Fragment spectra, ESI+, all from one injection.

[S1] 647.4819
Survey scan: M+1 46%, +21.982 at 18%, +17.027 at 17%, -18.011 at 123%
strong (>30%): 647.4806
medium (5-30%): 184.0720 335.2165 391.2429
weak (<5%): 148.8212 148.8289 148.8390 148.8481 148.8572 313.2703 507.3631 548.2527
No annotation. tR 9.3 min. Energy setting: 27.

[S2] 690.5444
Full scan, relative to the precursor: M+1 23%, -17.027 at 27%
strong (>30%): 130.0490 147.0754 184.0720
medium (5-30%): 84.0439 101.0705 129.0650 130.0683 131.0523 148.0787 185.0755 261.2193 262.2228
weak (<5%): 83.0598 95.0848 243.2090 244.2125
Lipid: PC O-30:1 (C38H76NO7P, [M+H]+). tR 9.0 min. Energy setting: 27.
Fragment ions: 261.2193: C18H29O+ | 243.2090: C18H27+ | 184.0720: C5H15NO4P+ | 130.0490: C5H8NO3+ | 95.0848: C7H11+ | 84.0439: C4H6NO+

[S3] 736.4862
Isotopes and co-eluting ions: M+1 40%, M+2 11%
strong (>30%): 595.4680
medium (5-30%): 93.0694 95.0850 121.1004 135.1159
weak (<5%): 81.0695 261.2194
Composition C41H71NO8P+; not identified further. Class: Glycerophospholipids. tR 9.2 min. Energy setting: 27.
Fragment ions: 595.4680: C39H63O4+ | 261.2194: C18H29O+ | 135.1159: C10H15+ | 121.1004: C9H13+ | 95.0850: C7H11+ | 93.0694: C7H9+ | 81.0695: C6H9+

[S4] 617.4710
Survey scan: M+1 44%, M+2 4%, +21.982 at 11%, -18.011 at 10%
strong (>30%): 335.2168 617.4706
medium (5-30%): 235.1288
Ion C36H66NaO6+, likely [M+Na]+ of C36H66O6; structure open. Class: Fatty Acyls. tR 9.1 min. Energy setting: 27.
Fragment ions: 617.4706: C36H66NaO6+ precursor | 235.1288: C12H20NaO3+

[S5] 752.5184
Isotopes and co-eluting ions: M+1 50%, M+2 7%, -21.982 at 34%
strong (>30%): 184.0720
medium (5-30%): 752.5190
Lipid PC 34:5 (C42H74NO8P, [M+H]+); chains and positions are not fixed. tR 9.0 min. Energy setting: 27.
Fragment ions: 752.5190: C42H75NO8P+ precursor | 184.0720: C5H15NO4P+

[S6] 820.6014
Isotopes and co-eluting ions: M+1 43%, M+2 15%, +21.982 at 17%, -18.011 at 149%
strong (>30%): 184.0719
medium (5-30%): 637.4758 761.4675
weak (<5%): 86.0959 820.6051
Unassigned. tR 9.1 min. Energy setting: 27.

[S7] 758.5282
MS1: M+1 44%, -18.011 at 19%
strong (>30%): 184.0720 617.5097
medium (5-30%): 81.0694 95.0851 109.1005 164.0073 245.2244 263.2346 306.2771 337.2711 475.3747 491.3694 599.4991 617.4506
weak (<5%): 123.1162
Composition C41H77NO9P+; not identified further. Class: Glycerophospholipids. tR 9.3 min. Energy setting: 27.
Fragment ions: 617.5097: C39H69O5+ | 617.4506: C34H66O7P+ | 599.4991: C39H67O4+ | 491.3694: C30H51O5+ | 475.3747: C30H51O4+ | 337.2711: C21H37O3+ | 306.2771: C20H36NO+ | 263.2346: C18H31O+ | 245.2244: C18H29+ | 184.0720: C5H15NO4P+ | 123.1162: C9H15+ | 109.1005: C8H13+ | 95.0851: C7H11+ | 81.0694: C6H9+

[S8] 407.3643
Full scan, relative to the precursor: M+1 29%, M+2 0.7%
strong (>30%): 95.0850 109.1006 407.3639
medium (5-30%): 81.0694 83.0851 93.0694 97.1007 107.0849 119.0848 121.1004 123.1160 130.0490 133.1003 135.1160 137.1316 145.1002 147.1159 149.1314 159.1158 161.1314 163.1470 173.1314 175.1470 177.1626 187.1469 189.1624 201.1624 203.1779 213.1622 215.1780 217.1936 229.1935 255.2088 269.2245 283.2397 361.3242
Composition C30H47+; not identified further. tR 9.2 min. Energy setting: 27.
Fragment ions: 407.3639: C30H47+ precursor | 283.2397: C21H31+ | 269.2245: C20H29+ | 255.2088: C19H27+ | 229.1935: C17H25+ | 217.1936: C16H25+ | 215.1780: C16H23+ | 213.1622: C16H21+ | 203.1779: C15H23+ | 201.1624: C15H21+ | 189.1624: C14H21+ | 187.1469: C14H19+ | 177.1626: C13H21+ | 175.1470: C13H19+ | 173.1314: C13H17+ | 163.1470: C12H19+ | 161.1314: C12H17+ | 159.1158: C12H15+ | 149.1314: C11H17+ | 147.1159: C11H15+ | 145.1002: C11H13+ | 137.1316: C10H17+ | 135.1160: C10H15+ | 133.1003: C10H13+ | 123.1160: C9H15+ | 121.1004: C9H13+ | 119.0848: C9H11+ | 109.1006: C8H13+ | 107.0849: C8H11+ | 97.1007: C7H13+ | 95.0850: C7H11+ | 93.0694: C7H9+ | 83.0851: C6H11+ | 81.0694: C6H9+

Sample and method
Organism: Helicoverpa armigera
Mass spectrometer: Thermo Fusion Tribrid Orbitrap
Method: positive mode
Material: whole larvae
Treatment: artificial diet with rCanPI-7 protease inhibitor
Medium: artificial diet
Time: late response (48 h)
Run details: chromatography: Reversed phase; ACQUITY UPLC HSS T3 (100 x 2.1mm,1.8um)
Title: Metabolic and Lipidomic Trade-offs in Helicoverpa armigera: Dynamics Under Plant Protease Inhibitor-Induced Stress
